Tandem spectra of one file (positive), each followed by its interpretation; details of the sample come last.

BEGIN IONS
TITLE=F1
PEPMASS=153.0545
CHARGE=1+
56.9650 11
65.0387 10 C5H5+
79.0542 7 C6H7+
83.0491 5 C5H7O+
88.0231 8
93.0335 14 C6H5O+
93.0699 11
95.0491 23 C6H7O+
97.0283 6 C5H5O2+
102.0219 7
107.0491 7 C7H7O+
107.0855 10
109.0648 6 C7H9O+
110.0363 8
111.0440 100 C6H7O2+
111.0803 12
125.0597 88 C7H9O2+
129.0204 8
130.0166 21
135.0804 7
148.0270 7
153.0547 55 C8H9O3+ precursor
END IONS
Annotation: C8H9O3+; most likely C8H8O3 as [M+H]+. No structure assigned. Estimated probability 0.71. RT = 21 s

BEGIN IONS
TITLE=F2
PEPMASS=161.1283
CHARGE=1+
55.0182 26 C3H3O+
72.0444 26 C3H6NO+
72.0808 100 C4H10N+
73.0284 4 C3H5O2+
84.9596 4
90.0550 7 C3H8NO2+
97.0648 7 C6H9O+
99.0441 4
100.0393 4
100.0756 4 C5H10NO+
101.0597 4 C5H9O2+
111.0232 4
116.0706 32 C5H10NO2+
120.0654 3
125.0597 3
127.0390 14
130.0499 4
138.0342 8
144.0654 8
144.1019 4
148.0183 5
161.1281 15 C7H17N2O2+ precursor
END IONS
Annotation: Composition C7H17N2O2+; not identified further. Estimated probability 1.00. RT = 25 s

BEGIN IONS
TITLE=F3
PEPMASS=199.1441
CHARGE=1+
71.0492 3
74.0964 4 C4H12N+
93.0698 4 C7H9+
95.0491 7 C6H7O+
97.0648 3
98.9841 4
99.0440 5 C5H7O2+
100.0756 100 C5H10NO+
101.0789 3
111.0804 3
121.0648 3
123.0440 3
125.0025 4
128.9506 4
135.0805 5 C9H11O+
139.0753 7 C8H11O2+
140.0468 4
146.9613 5
153.0909 4 C9H13O2+
155.0702 3
163.0751 4
181.0851 11
END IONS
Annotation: Composition C10H19N2O2+; not identified further. Estimated probability 0.98. RT = 28 s

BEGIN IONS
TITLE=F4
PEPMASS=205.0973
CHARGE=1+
58.0654 2
60.0446 2
74.0236 3
76.0757 21
81.0699 2
97.0284 2
99.0440 2
102.0550 5 C4H8NO2+
118.0650 2
132.0808 3
141.0910 2
144.0807 7 C10H10N+
146.0599 44 C9H8NO+
147.0635 2
159.0916 6 C10H11N2+
169.0859 3
170.0601 2
170.1175 4
188.0705 100 C11H10NO2+
188.1276 7
189.0740 8
205.0970 2 C11H13N2O2+ precursor
END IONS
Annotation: C11H13N2O2+; most likely C11H12N2O2 as [M+H]+. No structure assigned. Estimated probability 0.98. RT = 33 s.
Structure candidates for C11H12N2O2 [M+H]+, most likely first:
- Tryptophan, NC(Cc1c[nH]c2ccccc12)C(=O)O (0.42)
- 2-(1H-indol-3-ylmethylamino)acetic acid, O=C(O)CNCc1c[nH]c2ccccc12 (0.05)
- not listed (0.53)

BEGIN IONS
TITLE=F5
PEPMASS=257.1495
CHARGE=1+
55.0545 19 C4H7+
57.0702 19 C4H9+
81.0699 8 C6H9+
83.0603 8 C4H7N2+
83.0855 28 C6H11+
84.0444 24 C4H6NO+
89.0597 21 C4H9O2+
95.0854 8 C7H11+
99.0442 11 C5H7O2+
101.0710 20 C4H9N2O+
101.0961 8 C6H13O+
111.0805 100 C7H11O+
128.1069 19 C7H14NO+
129.0657 46 C5H9N2O2+
130.0499 80 C5H8NO3+
133.0859 17 C6H13O3+
142.9386 14
147.0763 60 C5H11N2O3+
233.9122 10
234.9516 14
239.1494 17
240.1228 12 C12H18NO4+
END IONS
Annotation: Composition C12H21N2O4+; not identified further. Estimated probability 1.00. RT = 64 s

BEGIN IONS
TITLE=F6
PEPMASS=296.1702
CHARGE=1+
59.0495 13 C3H7O+
81.0699 10 C6H9+
87.0440 55 C4H7O2+
89.0596 90 C4H9O2+
95.0854 15 C7H11+
99.0441 13 C5H7O2+
103.0390 100 C4H7O3+
131.0703 34 C6H11O3+
133.0858 41 C6H13O3+
147.0653 13 C6H11O4+
161.0958 10 C11H13O+
175.0975 14
177.1120 21 C8H17O4+
191.0914 13 C8H15O5+
211.0754 10
223.0940 9
244.8850 19
251.1481 11 C11H23O6+
256.2637 11
269.1605 15
272.8794 14
279.1445 33 C12H23O7+
END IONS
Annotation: C12H26NO7+; most likely C12H22O7 as [M+NH4]+. No structure assigned. Estimated probability 0.94. RT = 147 s.
Structure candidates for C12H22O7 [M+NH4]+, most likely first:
- 1,4,7,10,13,16-hexaoxacyclooctadecan-2-one, O=C1COCCOCCOCCOCCOCCO1 (0.49)
- not listed (0.51)

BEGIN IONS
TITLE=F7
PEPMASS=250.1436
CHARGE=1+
84.0807 100 C5H10N+
85.0840 3
209.0784 6
232.0759 1
250.1433 15 C14H20NO3+ precursor
END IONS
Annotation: Composition C14H20NO3+; not identified further. Estimated probability 0.97. RT = 149 s

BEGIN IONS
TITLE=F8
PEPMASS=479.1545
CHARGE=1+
85.0284 1
89.0597 1
137.0597 8 C8H9O2+
151.0390 3
171.0653 1
177.0546 1
181.0494 100 C9H9O4+
182.0528 6
217.0859 1
249.1115 1
303.0493 3
END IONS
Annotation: Composition C23H27O11+; not identified further. Estimated probability 1.00. RT = 194 s

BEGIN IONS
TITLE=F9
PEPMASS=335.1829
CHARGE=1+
71.0492 1 C4H7O+
81.0698 1 C6H9+
85.0648 1 C5H9O+
93.0697 1 C7H9+
95.0489 1 C6H7O+
95.0856 1 C7H11+
99.0440 1 C5H7O2+
109.0649 1 C7H9O+
123.0803 1 C8H11O+
125.0957 1 C8H13O+
127.0754 1 C7H11O2+
145.0860 1 C7H13O3+
149.0962 1 C10H13O+
173.0804 2 C8H13O4+
191.1061 1 C12H15O2+
227.1277 1 C12H19O4+
251.1252 4 C12H20NaO4+
283.1534 1 C15H23O5+
291.1560 1 C15H24NaO4+
301.1649 1
317.1719 3 C17H26NaO4+
335.1823 100 C17H28NaO5+ precursor
END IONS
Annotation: C17H28NaO5+; most likely C17H28O5 as [M+Na]+. No structure assigned. Estimated probability 0.92. RT = 214 s

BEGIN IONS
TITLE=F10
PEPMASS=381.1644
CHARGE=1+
89.0596 14 C4H9O2+
93.0366 7
95.0492 7 C6H7O+
99.0441 16 C5H7O2+
107.0855 6 C8H11+
109.0646 8 C7H9O+
119.0523 6
123.0419 6
125.0961 6 C8H13O+
137.0600 8 C8H9O2+
146.9818 17 C2H5NaO4P+
157.0835 29 C6H14NaO3+
164.9923 6 C2H7NaO5P+
219.0396 7 C6H13NaO5P+
237.0500 6 C6H15NaO6P+
263.0653 11 C8H17NaO6P+
281.0760 26 C8H19NaO7P+
307.1516 14
321.1675 8
337.1364 7
363.1782 14
381.1689 100 C14H31NaO8P+ precursor
END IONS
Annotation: C14H31NaO8P+; most likely C14H31O8P as [M+Na]+. No structure assigned. Estimated probability 0.95. RT = 227 s

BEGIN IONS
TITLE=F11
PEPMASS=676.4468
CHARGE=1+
69.0699 9 C5H9+
73.0284 6 C3H5O2+
73.0647 6 C4H9O+
81.0699 12 C6H9+
87.0440 18 C4H7O2+
89.0596 99 C4H9O2+
93.0699 10 C7H9+
95.0854 6 C7H11+
97.0648 6 C6H9O+
99.0441 6 C5H7O2+
121.1011 17 C9H13+
133.0858 62 C6H13O3+
139.1116 50 C9H15O+
157.1222 9 C9H17O2+
177.1121 20 C8H17O4+
183.1379 100 C11H19O2+
184.1412 6
199.1328 6 C11H19O3+
201.1485 18 C11H21O3+
245.1745 17 C13H25O4+
289.2007 10 C15H29O5+
641.4119 10 C31H61O13+
END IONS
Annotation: C31H66NO14+; most likely C31H62O14 as [M+NH4]+. No structure assigned. Estimated probability 0.94. RT = 274 s

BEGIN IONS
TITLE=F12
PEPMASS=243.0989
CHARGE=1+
55.0546 48 C4H7+
57.0702 100 C4H9+
58.0734 2
59.0494 13 C3H7O+
83.0855 44 C6H11+
89.0596 4
95.0855 3
98.9842 65 H4O4P+
101.0961 68 C6H13O+
102.0997 2
124.9998 21 C2H6O4P+
142.1226 9
143.0104 69 C2H8O5P+
161.1325 3
169.0261 4 C4H10O5P+
187.0366 7 C4H12O6P+
199.0729 15 C6H16O5P+
207.1376 3
219.0569 10
220.0603 4
226.1801 4
243.0993 77 C8H20O6P+ precursor
END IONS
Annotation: Composition C8H20O6P+; not identified further. Estimated probability 0.99. RT = 297 s

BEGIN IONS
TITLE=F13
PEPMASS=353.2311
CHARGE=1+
59.0494 4 C3H7O+
67.0543 6 C5H7+
81.0699 8 C6H9+
85.0647 4 C5H9O+
91.0542 13 C7H7+
93.0699 9 C7H9+
95.0854 6 C7H11+
99.0440 4 C5H7O2+
107.0855 6 C8H11+
109.1012 8 C8H13+
119.0854 4 C9H11+
121.1010 5 C9H13+
125.0960 6 C8H13O+
133.1008 5 C10H13+
145.1012 4 C11H13+
147.1169 4 C11H15+
243.2105 6 C18H27+
289.2155 8 C19H29O2+
294.0797 4
307.2254 4
335.2213 7 C20H31O4+
353.2299 100 C20H33O5+ precursor
END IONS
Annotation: C20H33O5+; most likely C20H32O5 as [M+H]+. No structure assigned. Estimated probability 0.84. RT = 300 s

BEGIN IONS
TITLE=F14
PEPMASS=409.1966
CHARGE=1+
71.0492 2 C4H7O+
81.0700 2 C6H9+
89.0596 5 C4H9O2+
93.0698 2 C7H9+
95.0855 2 C7H11+
99.0440 5 C5H7O2+
101.0597 3 C5H9O2+
107.0854 2 C8H11+
109.0647 2 C7H9O+
123.0804 2 C8H11O+
125.0960 3 C8H13O+
129.0521 9 C4H10NaO3+
133.0859 2 C6H13O3+
146.9817 15 C2H5NaO4P+
185.1152 5 C8H18NaO3+
191.0078 4 C4H9NaO5P+
203.0445 2 C6H13NaO4P+
209.0184 13 C4H11NaO6P+
265.0816 2 C8H19NaO6P+
309.1070 29 C10H23NaO7P+
321.1436 2 C12H27NaO6P+
409.1946 100 C16H35NaO8P+ precursor
END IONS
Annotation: C16H35NaO8P+; most likely C16H35O8P as [M+Na]+. No structure assigned. Estimated probability 0.94. RT = 301 s.
Structure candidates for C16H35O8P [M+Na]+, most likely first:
- CCCCOCCOP(=O)(OCCOCCO)OCCOCCCC (in silico) (0.14)
- bis[2-(2-butoxyethoxy)ethyl] hydrogen phosphate, CCCCOCCOCCOP(=O)(O)OCCOCCOCCCC (0.03)
- not listed (0.83)

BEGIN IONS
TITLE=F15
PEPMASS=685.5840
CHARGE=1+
81.0334 3
81.0697 3
83.0854 2
87.0441 2
89.0596 8
95.0856 3
107.0856 3
109.0648 3
123.0803 3
125.0961 4
133.0861 4
133.1009 2
137.0598 2
140.0681 3
167.0703 3
177.0546 3
227.1275 3
240.2320 100 C15H30NO+
241.2351 7
271.2750 3
343.2950 21 C19H39N2O3+
344.2987 2
END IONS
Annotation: Composition C38H77N4O6+; not identified further. Estimated probability 0.97. RT = 309 s.
Structure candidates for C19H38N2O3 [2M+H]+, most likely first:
- Lauramidopropyl betaine, CCCCCCCCCCCC(=O)NCCC[N+](C)(C)CC(=O)[O-] (0.30)
- not listed (0.70)

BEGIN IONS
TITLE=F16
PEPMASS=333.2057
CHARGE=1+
81.0698 11 C6H9+
93.0699 13 C7H9+
95.0854 13 C7H11+
107.0855 35 C8H11+
109.1013 8 C8H13+
121.1011 10 C9H13+
123.0416 13
137.0597 30 C8H9O2+
139.1117 8 C9H15O+
149.0596 22 C9H9O2+
149.0962 10 C10H13O+
167.0702 33 C9H11O3+
167.1066 59 C10H15O2+
173.1323 17 C13H17+
213.1846 17 C13H25O2+
241.1954 9 C18H25+
243.2103 15 C18H27+
269.1896 9 C19H25O+
287.2003 44 C19H27O2+
288.0998 14
315.1949 13 C20H27O3+
333.2042 100 C20H29O4+ precursor
END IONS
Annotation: Composition C20H29O4+; not identified further. Estimated probability 1.00. RT = 309 s

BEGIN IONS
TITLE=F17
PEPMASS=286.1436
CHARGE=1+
108.0806 1
109.0648 1
120.0807 22 C8H10N+
121.0843 1
137.0596 100 C8H9O2+
138.0630 5
150.0913 38 C9H12NO+
151.0947 2
162.0912 6 C10H12NO+
240.2319 2
286.1436 14 C17H20NO3+ precursor
END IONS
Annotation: C17H20NO3+; most likely C17H19NO3 as [M+H]+. No structure assigned. Estimated probability 1.00. RT = 312 s

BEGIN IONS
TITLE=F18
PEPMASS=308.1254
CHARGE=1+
159.0416 100 C8H8NaO2+
160.0449 4
172.0732 9 C9H11NNaO+
200.0682 1
205.1224 1
289.1790 1
308.1255 37 C17H19NNaO3+ precursor
END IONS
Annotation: C17H19NNaO3+; most likely C17H19NO3 as [M+Na]+. No structure assigned. This ion alone may not settle the call. Estimated probability 0.93. RT = 313 s

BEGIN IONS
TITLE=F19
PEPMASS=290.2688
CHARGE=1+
56.0498 3 C3H6N+
57.0702 9 C4H9+
58.0654 3 C3H8N+
58.0734 2
70.0652 2 C4H8N+
71.0856 7 C5H11+
72.0889 2
74.0600 5 C3H8NO+
85.1012 3 C6H13+
88.0756 10 C4H10NO+
89.0788 2
95.0854 2 C7H11+
106.0862 18 C4H12NO2+
107.0900 5
118.0863 3 C5H12NO2+
121.1012 2 C9H13+
122.0811 6 C4H12NO3+
242.2477 26 C15H32NO+
243.2507 2
272.2584 2 C16H34NO2+
273.1852 3
290.2685 100 C16H36NO3+ precursor
END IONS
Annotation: Composition C16H36NO3+; not identified further. Estimated probability 0.96. RT = 316 s

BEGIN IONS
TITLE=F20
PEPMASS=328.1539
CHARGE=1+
55.0545 3
67.0543 3
81.0699 4 C6H9+
83.0855 3
89.0596 3
91.0541 6 C7H7+
93.0698 6 C7H9+
95.0855 5 C7H11+
97.1011 3
99.0440 11 C5H7O2+
107.0854 3
109.1012 3
111.0804 3
120.0807 22 C8H10N+
125.0960 4 C8H13O+
137.0596 100 C8H9O2+
138.0631 4
150.0912 40 C9H12NO+
162.0911 9 C10H12NO+
286.1436 56 C17H20NO3+
287.1468 6
291.1951 4
END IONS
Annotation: C19H22NO4+; most likely C19H21NO4 as [M+H]+. No structure assigned. Estimated probability 0.95. RT = 319 s

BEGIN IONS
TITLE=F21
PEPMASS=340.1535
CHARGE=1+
57.0702 2
67.0544 2
71.0855 2
81.0699 3
83.0854 2
93.0698 2
95.0854 4 C7H11+
97.1011 2
99.0076 13 C4H3O3+
99.0802 2
107.0855 3
109.1010 3
123.0804 2
125.0959 2
127.0389 20 C6H7O3+
145.0494 11 C6H9O4+
153.0909 2
179.0853 100 C14H11+
180.0887 8
277.0855 13 C18H13O3+
278.0880 2
305.1165 6 C20H17O3+
END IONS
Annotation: C20H22NO4+; most likely C20H18O4 as [M+NH4]+. No structure assigned. Estimated probability 0.99. RT = 324 s.
Structure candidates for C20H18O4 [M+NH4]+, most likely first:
- CCOC(=O)C=CC(=O)OCC1c2ccccc2-c2ccccc21 (in silico) (0.12)
- CCOC(=O)C1C2c3ccccc3C(c3ccccc32)C1C(=O)O (0.04)
- not listed (0.84)

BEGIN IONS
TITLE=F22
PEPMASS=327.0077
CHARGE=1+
57.0702 2
81.0699 3
83.0855 3
89.0597 5
93.0699 5 C7H9+
95.0855 4 C7H11+
97.1012 3
98.9841 100
101.0709 3
116.9947 3
121.1011 4
125.0961 3
129.0657 10
133.0861 3
137.0597 5
139.1115 3
140.0107 3
174.9920 25
181.1586 6
211.0787 2
250.9999 6
291.1949 4
END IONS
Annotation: Composition C9H19Cl3O4P+; not identified further. Estimated probability 0.98. RT = 328 s.
Structure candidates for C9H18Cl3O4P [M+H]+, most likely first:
- Tris(1-chloro-2-propyl)phosphate, CC(CCl)OP(=O)(OC(C)CCl)OC(C)CCl (0.28)
- bis(1-chloropropan-2-yl) 2-chloropropyl phosphate, CC(Cl)COP(=O)(OC(C)CCl)OC(C)CCl (0.05)
- Tris(2-chloropropyl) phosphate, CC(Cl)COP(=O)(OCC(C)Cl)OCC(C)Cl (0.04)
- not listed (0.63)

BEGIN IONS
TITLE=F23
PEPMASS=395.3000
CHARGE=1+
57.0702 24 C4H9+
69.0700 5 C5H9+
71.0856 39 C5H11+
73.0648 6 C4H9O+
81.0699 3
87.0441 3
89.0597 100 C4H9O2+
90.0629 3
95.0857 3
107.0703 4
109.1012 3
113.1324 3
125.0961 7 C8H13O+
130.0863 6
133.0859 40 C6H13O3+
157.1586 3
177.1121 11 C8H17O4+
183.1742 6 C12H23O+
185.1536 4
201.1845 7 C12H25O2+
283.1753 4 C12H27O7+
395.2994 3 C20H43O7+ precursor
END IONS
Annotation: C20H43O7+; most likely C20H42O7 as [M+H]+. No structure assigned. Estimated probability 0.96. RT = 343 s.
Structure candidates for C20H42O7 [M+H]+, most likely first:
- CCCCCCCCOCCOCCOCCOCCOCCOCCO (0.46)
- not listed (0.54)

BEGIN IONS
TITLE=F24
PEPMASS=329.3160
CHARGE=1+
268.2633 100 C17H34NO+
269.2666 11
329.3160 18 C19H41N2O2+ precursor
END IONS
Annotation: C19H41N2O2+; most likely C19H40N2O2 as [M+H]+. No structure assigned. Estimated probability 0.91. RT = 352 s.
Structure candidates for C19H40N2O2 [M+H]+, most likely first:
- N,N-dimethyl-3-(tetradecanoylamino)propan-1-amine oxide, CCCCCCCCCCCCCC(=O)NCCC[N+](C)(C)[O-] (0.46)
- not listed (0.54)

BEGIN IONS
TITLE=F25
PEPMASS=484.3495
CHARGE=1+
57.0702 25 C4H9+
59.0494 18 C3H7O+
71.0856 57 C5H11+
73.0648 8 C4H9O+
83.0855 9 C6H11+
85.1012 44 C6H13+
87.0441 20 C4H7O2+
89.0597 100 C4H9O2+
103.0390 100 C4H7O3+
103.0754 27 C5H11O2+
117.0910 8 C6H13O2+
131.0703 10 C6H11O3+
133.0859 54 C6H13O3+
147.0651 13 C6H11O4+
147.1015 9 C7H15O3+
177.1122 18 C8H17O4+
191.0913 7 C8H15O5+
215.2005 14 C13H27O2+
235.1174 8 C10H19O6+
259.2266 8 C15H31O3+
341.1801 11 C14H29O9+
467.3181 9
END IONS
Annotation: C23H50NO9+; most likely C23H46O9 as [M+NH4]+. No structure assigned. Estimated probability 0.98. RT = 371 s.
Structure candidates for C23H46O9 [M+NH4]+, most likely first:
- CCCCCCCCCOCCOCCOCCOCCOCCOCCOCC(=O)O (in silico) (0.18)
- not listed (0.82)

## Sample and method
Source given for the study: built environment
MS platform: Q Exactive
Study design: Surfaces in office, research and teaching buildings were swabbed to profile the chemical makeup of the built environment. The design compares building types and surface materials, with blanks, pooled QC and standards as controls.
Extract: 50% ethanol
Surface location: floor_addIfOfficeOrLab
Setting: teaching building
Material: metal surface swab
Method: C18 positive ESI Q Exactive Plus
Study: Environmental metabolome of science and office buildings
